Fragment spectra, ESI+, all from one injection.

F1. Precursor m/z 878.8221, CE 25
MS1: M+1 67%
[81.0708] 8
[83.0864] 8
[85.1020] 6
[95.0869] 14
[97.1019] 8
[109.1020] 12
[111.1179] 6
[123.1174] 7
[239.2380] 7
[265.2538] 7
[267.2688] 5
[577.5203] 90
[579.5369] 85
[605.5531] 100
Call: Level 3: TG 52:1 | C55H104O6 | [M+NH4]+. tR 917 s.
Assigned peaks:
- 81.0708 C6H9+
- 83.0864 C6H11+
- 85.1020 C6H13+
- 95.0869 C7H11+
- 97.1019 C7H13+
- 109.1020 C8H13+
- 111.1179 C8H15+
- 123.1174 C9H15+
- 239.2380 C16H31O+
- 605.5531 C39H73O4+

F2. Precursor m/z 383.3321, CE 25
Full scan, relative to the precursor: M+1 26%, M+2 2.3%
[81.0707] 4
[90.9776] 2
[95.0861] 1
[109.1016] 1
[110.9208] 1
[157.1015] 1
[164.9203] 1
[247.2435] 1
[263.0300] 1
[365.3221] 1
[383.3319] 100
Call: Ion formula C27H43O+; adduct and structure open. tR 919 s.
Chance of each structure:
- 3,5-cholestadien-7-one, CC(C)CCCC(C)C1CCC2C3C(=O)C=C4C=CCCC4(C)C3CCC12C as [M+H]+ (21%)
- CC(C)CCCC(C)C1CCC2C3=CC=C4CC(=O)CCC4(C)C3CCC21C as [M+H]+ (12%)
- 7-Oxocholesterol, CC(C)CCCC(C)C1CCC2C3C(=O)C=C4CC(O)CCC4(C)C3CCC12C as [M+H-H2O]+ (6%)
- CC(C)CCCC(C)C1CCC2C3C(C=O)=C4C=CCCC4(C)C3CCC12C as [M+H]+ (5%)
- CC(C)CCCC(C)C1CCC2C3CC(=O)C4=CC=CCC4(C)C3CCC12C as [M+H]+ (3%)
- none of these (53%)
Assigned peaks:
- 81.0707 C6H9+
- 95.0861 C7H11+
- 109.1016 C8H13+
- 157.1015 C12H13+
- 247.2435 C18H31+ loss of C9H12O
- 365.3221 C27H41+ loss of H2O
- 383.3319 precursor

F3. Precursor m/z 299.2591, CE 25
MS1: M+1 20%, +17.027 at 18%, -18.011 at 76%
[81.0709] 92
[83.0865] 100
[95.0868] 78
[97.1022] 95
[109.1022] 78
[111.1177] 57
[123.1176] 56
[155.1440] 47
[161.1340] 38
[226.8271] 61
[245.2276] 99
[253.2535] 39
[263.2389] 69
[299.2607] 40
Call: Ion formula C18H35O3+; adduct and structure open. tR 919 s.
Assigned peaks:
- 81.0709 C6H9+
- 83.0865 C6H11+
- 95.0868 C7H11+
- 97.1022 C7H13+
- 109.1022 C8H13+ loss of C10H22O3
- 111.1177 C8H15+ loss of C10H20O3
- 123.1176 C9H15+ loss of C9H20O3
- 155.1440 C10H19O+ loss of C8H16O2
- 161.1340 C12H17+ loss of C6H18O3
- 245.2276 C18H29+ loss of 3 H2O
- 263.2389 C18H31O+ loss of 2 H2O
- 299.2607 precursor

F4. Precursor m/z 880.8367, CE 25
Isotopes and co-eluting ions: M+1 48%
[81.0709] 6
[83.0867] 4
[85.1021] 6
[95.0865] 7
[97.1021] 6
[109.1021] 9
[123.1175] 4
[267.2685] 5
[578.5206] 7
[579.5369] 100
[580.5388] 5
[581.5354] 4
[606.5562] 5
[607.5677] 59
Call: triacylglycerol; TG 52:0; C55H106O6; [M+NH4]+. tR 920 s.
Assigned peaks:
- 81.0709 C6H9+
- 85.1021 C6H13+
- 95.0865 C7H11+
- 97.1021 C7H13+
- 109.1021 C8H13+
- 123.1175 C9H15+

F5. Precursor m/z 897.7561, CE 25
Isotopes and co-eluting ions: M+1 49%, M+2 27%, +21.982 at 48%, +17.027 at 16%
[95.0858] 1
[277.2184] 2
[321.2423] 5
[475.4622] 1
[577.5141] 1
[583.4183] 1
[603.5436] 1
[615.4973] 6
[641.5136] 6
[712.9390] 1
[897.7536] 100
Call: No annotation. tR 921 s.

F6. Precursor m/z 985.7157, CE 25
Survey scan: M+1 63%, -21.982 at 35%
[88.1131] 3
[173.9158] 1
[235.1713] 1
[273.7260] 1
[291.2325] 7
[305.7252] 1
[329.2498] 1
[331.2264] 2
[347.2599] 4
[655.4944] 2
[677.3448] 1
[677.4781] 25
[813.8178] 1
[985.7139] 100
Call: Unassigned. tR 922 s.

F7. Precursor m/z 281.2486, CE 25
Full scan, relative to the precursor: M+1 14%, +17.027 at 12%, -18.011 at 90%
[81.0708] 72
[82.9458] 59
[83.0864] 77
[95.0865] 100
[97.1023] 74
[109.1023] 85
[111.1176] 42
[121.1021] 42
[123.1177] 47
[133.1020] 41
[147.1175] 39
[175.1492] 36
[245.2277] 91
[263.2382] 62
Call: Ion formula C18H33O2+; adduct and structure open. Class: Fatty Acyls. tR 922 s.
Assigned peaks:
- 81.0708 C6H9+
- 83.0864 C6H11+ loss of C12H22O2
- 95.0865 C7H11+ loss of C11H22O2
- 97.1023 C7H13+ loss of C11H20O2
- 109.1023 C8H13+ loss of C10H20O2
- 111.1176 C8H15+ loss of C10H18O2
- 121.1021 C9H13+ loss of C9H20O2
- 123.1177 C9H15+ loss of C9H18O2
- 133.1020 C10H13+ loss of C8H20O2
- 147.1175 C11H15+ loss of C7H18O2
- 245.2277 C18H29+ loss of 2 H2O
- 263.2382 C18H31O+ loss of H2O

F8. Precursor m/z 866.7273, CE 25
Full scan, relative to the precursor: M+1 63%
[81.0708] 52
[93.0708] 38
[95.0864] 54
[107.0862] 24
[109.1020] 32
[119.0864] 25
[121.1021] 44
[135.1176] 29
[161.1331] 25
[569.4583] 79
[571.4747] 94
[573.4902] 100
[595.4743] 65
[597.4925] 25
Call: Lipid: TG 52:7 (C55H92O6, [M+NH4]+). tR 924 s.
Assigned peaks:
- 81.0708 C6H9+
- 93.0708 C7H9+
- 95.0864 C7H11+
- 107.0862 C8H11+
- 109.1020 C8H13+
- 119.0864 C9H11+
- 121.1021 C9H13+
- 135.1176 C10H15+
- 161.1331 C12H17+
- 571.4747 C37H63O4+
- 597.4925 C39H65O4+

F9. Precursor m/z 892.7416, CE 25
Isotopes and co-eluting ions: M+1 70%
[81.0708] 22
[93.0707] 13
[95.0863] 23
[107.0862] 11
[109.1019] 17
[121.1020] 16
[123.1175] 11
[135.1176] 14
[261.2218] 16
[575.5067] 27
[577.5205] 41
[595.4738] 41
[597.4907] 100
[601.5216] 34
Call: Level 3: TG 54:8 | C57H94O6 | [M+NH4]+. tR 924 s.
Assigned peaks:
- 81.0708 C6H9+
- 93.0707 C7H9+
- 95.0863 C7H11+
- 107.0862 C8H11+
- 109.1019 C8H13+
- 121.1020 C9H13+
- 123.1175 C9H15+
- 135.1176 C10H15+
- 575.5067 C37H67O4+
- 597.4907 C39H65O4+

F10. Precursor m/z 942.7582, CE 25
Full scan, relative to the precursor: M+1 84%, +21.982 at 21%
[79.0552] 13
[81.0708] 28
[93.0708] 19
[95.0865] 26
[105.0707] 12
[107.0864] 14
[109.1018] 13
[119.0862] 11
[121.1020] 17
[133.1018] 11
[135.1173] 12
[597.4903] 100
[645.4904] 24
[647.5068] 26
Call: Level 3: TG 58:11 | C61H96O6 | [M+NH4]+. tR 925 s.
Assigned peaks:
- 79.0552 C6H7+
- 81.0708 C6H9+
- 93.0708 C7H9+
- 95.0865 C7H11+
- 105.0707 C8H9+
- 107.0864 C8H11+
- 109.1018 C8H13+
- 119.0862 C9H11+
- 121.1020 C9H13+
- 133.1018 C10H13+
- 135.1173 C10H15+
- 647.5068 C43H67O4+

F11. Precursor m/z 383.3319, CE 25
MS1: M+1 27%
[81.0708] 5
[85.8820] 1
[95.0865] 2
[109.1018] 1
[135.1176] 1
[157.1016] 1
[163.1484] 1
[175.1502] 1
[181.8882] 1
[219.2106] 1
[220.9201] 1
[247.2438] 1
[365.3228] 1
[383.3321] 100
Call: Ion formula C27H43O+; adduct and structure open. tR 926 s.
Assigned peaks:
- 81.0708 C6H9+
- 95.0865 C7H11+
- 109.1018 C8H13+
- 135.1176 C10H15+
- 157.1016 C12H13+
- 175.1502 C13H19+
- 247.2438 C18H31+ loss of C9H12O
- 365.3228 C27H41+ loss of H2O
- 383.3321 precursor

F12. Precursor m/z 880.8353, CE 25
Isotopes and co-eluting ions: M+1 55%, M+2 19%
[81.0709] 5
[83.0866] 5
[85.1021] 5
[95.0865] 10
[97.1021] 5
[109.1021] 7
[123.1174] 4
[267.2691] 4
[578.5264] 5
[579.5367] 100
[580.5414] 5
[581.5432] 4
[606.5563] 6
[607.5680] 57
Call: Level 3: TG 52:0 | C55H106O6 | [M+NH4]+. Sum composition; the individual chains are not resolved. tR 927 s.
Assigned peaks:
- 81.0709 C6H9+
- 83.0866 C6H11+
- 85.1021 C6H13+
- 95.0865 C7H11+
- 97.1021 C7H13+
- 109.1021 C8H13+

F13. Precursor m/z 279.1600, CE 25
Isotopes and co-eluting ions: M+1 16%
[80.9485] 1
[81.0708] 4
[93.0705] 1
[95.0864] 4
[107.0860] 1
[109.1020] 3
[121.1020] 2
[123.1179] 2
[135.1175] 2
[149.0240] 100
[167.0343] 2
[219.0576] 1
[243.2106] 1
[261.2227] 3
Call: Ion formula C16H23O4+; adduct and structure open. tR 928 s.
Assigned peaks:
- 81.0708 C6H9+ loss of C10H14O4
- 95.0864 C7H11+ loss of C9H12O4
- 149.0240 C8H5O3+ loss of C8H18O

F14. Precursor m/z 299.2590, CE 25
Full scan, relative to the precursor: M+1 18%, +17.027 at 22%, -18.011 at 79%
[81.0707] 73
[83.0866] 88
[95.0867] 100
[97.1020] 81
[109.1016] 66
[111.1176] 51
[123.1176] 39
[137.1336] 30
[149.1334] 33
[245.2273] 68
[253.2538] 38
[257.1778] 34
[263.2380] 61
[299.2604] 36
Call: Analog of FA 18:2; mass difference +18.0106, +H2O. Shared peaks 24, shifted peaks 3. That gives C18H35O3+. The formula is firmer than the structure. tR 929 s.
Assigned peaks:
- 81.0707 C6H9+
- 83.0866 C6H11+
- 95.0867 C7H11+
- 97.1020 C7H13+
- 109.1016 C8H13+ loss of C10H22O3
- 111.1176 C8H15+ loss of C10H20O3
- 123.1176 C9H15+ loss of C9H20O3
- 137.1336 C10H17+ loss of C8H18O3
- 149.1334 C11H17+ loss of C7H18O3
- 299.2604 precursor

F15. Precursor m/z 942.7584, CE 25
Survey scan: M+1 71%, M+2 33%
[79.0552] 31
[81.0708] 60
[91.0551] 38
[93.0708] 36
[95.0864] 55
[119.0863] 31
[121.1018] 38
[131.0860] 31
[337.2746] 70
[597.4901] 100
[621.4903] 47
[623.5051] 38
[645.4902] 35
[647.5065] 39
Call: triacylglycerol; TG 58:11; C61H96O6; [M+NH4]+. Sum composition; the individual chains are not resolved. tR 931 s.
Assigned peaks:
- 79.0552 C6H7+
- 81.0708 C6H9+
- 91.0551 C7H7+
- 93.0708 C7H9+
- 95.0864 C7H11+
- 119.0863 C9H11+
- 121.1018 C9H13+
- 131.0860 C10H11+
- 647.5065 C43H67O4+

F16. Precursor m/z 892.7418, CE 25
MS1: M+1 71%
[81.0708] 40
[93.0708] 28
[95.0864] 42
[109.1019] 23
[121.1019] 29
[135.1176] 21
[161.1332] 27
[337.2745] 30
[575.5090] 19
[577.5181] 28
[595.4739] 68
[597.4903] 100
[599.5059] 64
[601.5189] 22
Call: triacylglycerol; TG 54:8; C57H94O6; [M+NH4]+. tR 931 s.
Assigned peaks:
- 81.0708 C6H9+
- 93.0708 C7H9+
- 95.0864 C7H11+
- 109.1019 C8H13+
- 121.1019 C9H13+
- 135.1176 C10H15+
- 161.1332 C12H17+
- 575.5090 C37H67O4+

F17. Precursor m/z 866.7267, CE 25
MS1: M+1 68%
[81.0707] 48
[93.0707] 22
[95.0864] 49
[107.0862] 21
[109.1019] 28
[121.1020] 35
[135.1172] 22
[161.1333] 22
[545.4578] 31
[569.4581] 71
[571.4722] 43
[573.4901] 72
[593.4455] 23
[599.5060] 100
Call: Lipid: TG 52:7 (C55H92O6, [M+NH4]+). tR 931 s.
Assigned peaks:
- 81.0707 C6H9+
- 93.0707 C7H9+
- 95.0864 C7H11+
- 107.0862 C8H11+
- 109.1019 C8H13+
- 121.1020 C9H13+
- 135.1172 C10H15+
- 161.1333 C12H17+

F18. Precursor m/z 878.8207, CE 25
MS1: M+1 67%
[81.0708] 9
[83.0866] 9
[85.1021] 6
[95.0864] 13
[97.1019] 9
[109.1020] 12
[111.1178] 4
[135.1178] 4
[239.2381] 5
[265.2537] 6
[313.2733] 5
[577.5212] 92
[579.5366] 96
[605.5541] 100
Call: [M+NH4]+ of TG 52:1, C55H104O6 (rule-based lipid annotation). Only the total of carbons and double bonds is known. tR 932 s.
Assigned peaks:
- 81.0708 C6H9+
- 83.0866 C6H11+
- 85.1021 C6H13+
- 95.0864 C7H11+
- 97.1019 C7H13+
- 109.1020 C8H13+
- 111.1178 C8H15+
- 135.1178 C10H15+
- 239.2381 C16H31O+
- 605.5541 C39H73O4+

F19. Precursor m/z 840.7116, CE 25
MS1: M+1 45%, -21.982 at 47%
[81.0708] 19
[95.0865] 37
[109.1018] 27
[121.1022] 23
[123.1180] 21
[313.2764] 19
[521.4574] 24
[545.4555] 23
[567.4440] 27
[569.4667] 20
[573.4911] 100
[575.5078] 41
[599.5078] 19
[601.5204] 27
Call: Ion C53H94NO6+, likely [M+NH4]+ of C53H90O6; structure open. Class: Glycerolipids. tR 933 s.
Assigned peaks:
- 81.0708 C6H9+
- 95.0865 C7H11+
- 109.1018 C8H13+
- 121.1022 C9H13+
- 123.1180 C9H15+
- 313.2764 C19H37O3+
- 567.4440 C37H59O4+
- 573.4911 C37H65O4+
- 575.5078 C37H67O4+
- 599.5078 C39H67O4+

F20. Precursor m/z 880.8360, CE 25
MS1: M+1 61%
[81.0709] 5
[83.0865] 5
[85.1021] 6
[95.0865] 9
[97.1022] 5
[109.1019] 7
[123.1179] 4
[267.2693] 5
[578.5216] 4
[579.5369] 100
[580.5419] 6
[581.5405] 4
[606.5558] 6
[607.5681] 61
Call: Level 3: TG 52:0 | C55H106O6 | [M+NH4]+. Only the total of carbons and double bonds is known. tR 934 s.
Assigned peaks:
- 81.0709 C6H9+
- 83.0865 C6H11+
- 85.1021 C6H13+
- 95.0865 C7H11+
- 97.1022 C7H13+
- 109.1019 C8H13+
- 123.1179 C9H15+

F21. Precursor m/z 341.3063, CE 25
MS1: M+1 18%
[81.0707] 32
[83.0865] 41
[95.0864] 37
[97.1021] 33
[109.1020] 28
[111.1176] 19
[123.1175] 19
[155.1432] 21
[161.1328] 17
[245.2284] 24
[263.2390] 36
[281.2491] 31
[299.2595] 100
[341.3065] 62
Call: Ion formula C21H41O3+; adduct and structure open. tR 934 s.
Assigned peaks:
- 81.0707 C6H9+
- 83.0865 C6H11+
- 95.0864 C7H11+
- 97.1021 C7H13+
- 109.1020 C8H13+
- 111.1176 C8H15+
- 123.1175 C9H15+
- 161.1328 C12H17+ loss of C9H24O3
- 245.2284 C18H29+ loss of C3H12O3
- 263.2390 C18H31O+ loss of C3H10O2
- 281.2491 C18H33O2+ loss of C3H8O
- 299.2595 C18H35O3+ loss of C3H6
- 341.3065 precursor

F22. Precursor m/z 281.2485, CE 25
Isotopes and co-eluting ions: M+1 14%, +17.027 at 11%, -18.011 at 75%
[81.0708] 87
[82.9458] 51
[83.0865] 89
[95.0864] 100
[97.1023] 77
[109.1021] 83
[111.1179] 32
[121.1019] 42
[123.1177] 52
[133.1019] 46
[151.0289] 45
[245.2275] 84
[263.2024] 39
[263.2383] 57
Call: Ion formula C18H33O2+; adduct and structure open. tR 935 s.
Assigned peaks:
- 81.0708 C6H9+
- 83.0865 C6H11+ loss of C12H22O2
- 95.0864 C7H11+ loss of C11H22O2
- 97.1023 C7H13+ loss of C11H20O2
- 109.1021 C8H13+ loss of C10H20O2
- 111.1179 C8H15+ loss of C10H18O2
- 121.1019 C9H13+ loss of C9H20O2
- 123.1177 C9H15+ loss of C9H18O2
- 133.1019 C10H13+ loss of C8H20O2
- 245.2275 C18H29+ loss of 2 H2O
- 263.2383 C18H31O+ loss of H2O

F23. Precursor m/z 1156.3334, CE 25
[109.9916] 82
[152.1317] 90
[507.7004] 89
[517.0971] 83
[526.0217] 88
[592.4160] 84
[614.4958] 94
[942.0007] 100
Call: No annotation. tR 937 s.

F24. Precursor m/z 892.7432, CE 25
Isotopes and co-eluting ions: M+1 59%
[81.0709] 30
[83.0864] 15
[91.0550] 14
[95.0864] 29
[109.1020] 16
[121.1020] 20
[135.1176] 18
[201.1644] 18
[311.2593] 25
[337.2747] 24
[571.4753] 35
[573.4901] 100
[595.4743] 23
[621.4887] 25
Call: Level 3: TG 54:8 | C57H94O6 | [M+NH4]+. Only the total of carbons and double bonds is known. tR 938 s.
Assigned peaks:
- 81.0709 C6H9+
- 83.0864 C6H11+
- 91.0550 C7H7+
- 95.0864 C7H11+
- 109.1020 C8H13+
- 121.1020 C9H13+
- 135.1176 C10H15+
- 571.4753 C37H63O4+

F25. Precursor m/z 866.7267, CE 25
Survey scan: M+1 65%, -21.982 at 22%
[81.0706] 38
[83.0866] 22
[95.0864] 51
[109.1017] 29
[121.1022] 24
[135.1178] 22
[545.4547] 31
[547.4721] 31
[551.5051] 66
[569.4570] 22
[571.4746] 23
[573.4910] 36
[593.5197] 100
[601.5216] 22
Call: triacylglycerol; TG 52:7; C55H92O6; [M+NH4]+. Sum composition; the individual chains are not resolved. tR 939 s.
Assigned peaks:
- 81.0706 C6H9+
- 83.0866 C6H11+
- 95.0864 C7H11+
- 109.1017 C8H13+
- 121.1022 C9H13+
- 135.1178 C10H15+
- 573.4910 C37H65O4+
- 593.5197 C37H69O5+

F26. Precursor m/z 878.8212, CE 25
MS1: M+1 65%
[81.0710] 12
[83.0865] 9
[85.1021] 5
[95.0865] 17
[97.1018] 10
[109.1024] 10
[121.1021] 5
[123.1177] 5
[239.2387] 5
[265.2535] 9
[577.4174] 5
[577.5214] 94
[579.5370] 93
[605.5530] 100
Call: Level 3: TG 52:1 | C55H104O6 | [M+NH4]+. Sum composition; the individual chains are not resolved. tR 939 s.
Assigned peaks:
- 81.0710 C6H9+
- 83.0865 C6H11+
- 85.1021 C6H13+
- 95.0865 C7H11+
- 97.1018 C7H13+
- 109.1024 C8H13+
- 121.1021 C9H13+
- 123.1177 C9H15+
- 239.2387 C16H31O+

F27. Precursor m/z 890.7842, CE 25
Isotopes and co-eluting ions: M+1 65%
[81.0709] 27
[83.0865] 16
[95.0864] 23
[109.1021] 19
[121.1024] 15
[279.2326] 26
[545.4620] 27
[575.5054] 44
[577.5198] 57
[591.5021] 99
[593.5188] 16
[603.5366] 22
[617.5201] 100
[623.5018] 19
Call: Ion formula probably C55H104NO7+. tR 939 s.
Assigned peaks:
- 81.0709 C6H9+
- 83.0865 C6H11+
- 95.0864 C7H11+
- 109.1021 C8H13+
- 121.1024 C9H13+
- 545.4620 C35H61O4+
- 591.5021 C37H67O5+
- 593.5188 C37H69O5+
- 617.5201 C39H69O5+

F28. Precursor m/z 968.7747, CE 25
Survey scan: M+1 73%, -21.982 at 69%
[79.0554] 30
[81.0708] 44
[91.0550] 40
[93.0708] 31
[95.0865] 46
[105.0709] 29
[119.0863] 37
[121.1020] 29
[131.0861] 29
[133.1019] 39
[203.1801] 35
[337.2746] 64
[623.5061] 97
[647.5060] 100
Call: Lipid: TG 60:12 (C63H98O6, [M+NH4]+). tR 940 s.
Assigned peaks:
- 79.0554 C6H7+
- 81.0708 C6H9+
- 91.0550 C7H7+
- 93.0708 C7H9+
- 95.0865 C7H11+
- 105.0709 C8H9+
- 119.0863 C9H11+
- 121.1020 C9H13+
- 131.0861 C10H11+
- 133.1019 C10H13+

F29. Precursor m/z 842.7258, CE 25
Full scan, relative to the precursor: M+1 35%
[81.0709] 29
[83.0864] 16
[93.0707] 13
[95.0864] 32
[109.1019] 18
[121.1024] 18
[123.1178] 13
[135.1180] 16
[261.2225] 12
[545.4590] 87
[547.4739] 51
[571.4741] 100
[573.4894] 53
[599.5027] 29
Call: [M+NH4]+ of TG 50:5, C53H92O6 (rule-based lipid annotation). Only the total of carbons and double bonds is known. tR 940 s.
Assigned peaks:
- 81.0709 C6H9+
- 83.0864 C6H11+
- 93.0707 C7H9+
- 95.0864 C7H11+
- 109.1019 C8H13+
- 121.1024 C9H13+
- 123.1178 C9H15+
- 135.1180 C10H15+
- 261.2225 C18H29O+
- 545.4590 C35H61O4+

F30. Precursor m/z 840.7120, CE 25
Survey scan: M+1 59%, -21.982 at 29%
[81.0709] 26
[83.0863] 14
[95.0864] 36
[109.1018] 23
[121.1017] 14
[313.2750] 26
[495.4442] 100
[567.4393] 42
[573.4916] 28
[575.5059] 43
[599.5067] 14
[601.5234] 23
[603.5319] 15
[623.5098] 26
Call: Ion C53H94NO6+, likely [M+NH4]+ of C53H90O6; structure open. tR 940 s.
Assigned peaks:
- 81.0709 C6H9+
- 83.0863 C6H11+
- 95.0864 C7H11+
- 109.1018 C8H13+
- 121.1017 C9H13+
- 495.4442 C31H59O4+
- 573.4916 C37H65O4+
- 599.5067 C39H67O4+
- 601.5234 C39H69O4+
- 623.5098 C41H67O4+

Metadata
Source: Mus musculus
Acquired on: Thermo Q Exactive Plus Orbitrap
Study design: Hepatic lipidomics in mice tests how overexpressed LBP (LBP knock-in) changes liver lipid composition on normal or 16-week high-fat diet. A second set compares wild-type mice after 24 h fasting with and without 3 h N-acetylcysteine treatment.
Method: positive mode, reversed phase C18
Time: 16 weeks
Treatment: high-fat diet
Material: liver
Genotype: wild type
Data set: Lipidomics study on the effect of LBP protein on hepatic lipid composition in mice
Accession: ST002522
